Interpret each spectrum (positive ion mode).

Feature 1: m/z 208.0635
{(56.0497 6)(C3H6N+) (74.0235 5)(C2H4NO2+) (84.9595 13) (86.0598 6)(C4H8NO+) (98.0599 27)(C5H8NO+) (102.0548 3) (102.9701 3) (107.0101 4) (120.0806 4) (124.0730 7) (143.9965 8) (144.0652 100)(C6H10NO3+ (loss of CH4OS)) (166.0528 9)(C5H12NO3S+ (loss of C2H2O)) (208.0629 5)(precursor)}
Assignment: Ion C7H14NO4S+, likely [M+H]+ of C7H13NO4S; structure open. Retention time: 0.3 min.
Chance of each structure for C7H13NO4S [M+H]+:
N-Acetylmethionine sulfoxide, CC(=O)NC(CCS(C)=O)C(=O)O, p=0.46
none of these, p=0.54

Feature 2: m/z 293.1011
{(81.0697 3) (95.0853 4) (111.0437 4) (201.0907 7)(C13H13O2+ (loss of C2H4O4)) (211.0751 4)(C14H11O2+ (loss of CH6O4)) (213.0909 5)(C14H13O2+ (loss of CH4O4)) (229.0856 21)(C14H13O3+ (loss of CH2O2 + H2O)) (231.1010 5)(C14H15O3+ (loss of CH2O3)) (239.0695 7)(C15H11O3+ (loss of 3 H2O)) (257.0803 100)(C15H13O4+ (loss of 2 H2O)) (258.0836 7) (270.0420 5) (275.0909 36)(C15H15O5+ (loss of H2O)) (288.0522 6)}
Assignment: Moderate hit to Altenuene, COc1cc(O)c2c(c1)C1=CC(O)C(O)CC1(C)OC2=O; C15H16O6 as [M+H]+. The formula is firmer than the structure. Retention time: 0.3 min.

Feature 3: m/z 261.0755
{(86.0962 6) (95.0491 3)(C6H7O+) (98.9841 4) (165.0907 11) (177.0907 21)(C11H13O2+ (loss of C3O3)) (187.0750 6)(C12H11O2+ (loss of C2H2O3)) (191.9712 7) (205.0855 20)(C12H13O3+ (loss of C2O2)) (215.0694 6)(C13H11O3+ (loss of CH2O2)) (217.0854 16)(C13H13O3+ (loss of CO2)) (219.0643 7)(C12H11O4+ (loss of C2H2O)) (233.0803 6)(C13H13O4+ (loss of CO)) (243.0645 8)(C14H11O4+ (loss of H2O)) (261.0754 100)(precursor)}
Assignment: Level 4: C14H13O5+. Retention time: 0.3 min.

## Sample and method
Source: Alternaria
Acquired on: Q Exactive
Preparation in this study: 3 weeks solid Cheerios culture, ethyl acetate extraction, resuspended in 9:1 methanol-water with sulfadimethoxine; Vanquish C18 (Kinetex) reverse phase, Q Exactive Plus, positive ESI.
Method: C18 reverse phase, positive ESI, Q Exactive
Time: 3 weeks
Material: fungal culture extract
Extract: ethyl acetate
Dataset: Chemical and Genetic Fungal Diversity
Tags: LCMS, ALTERNARIA
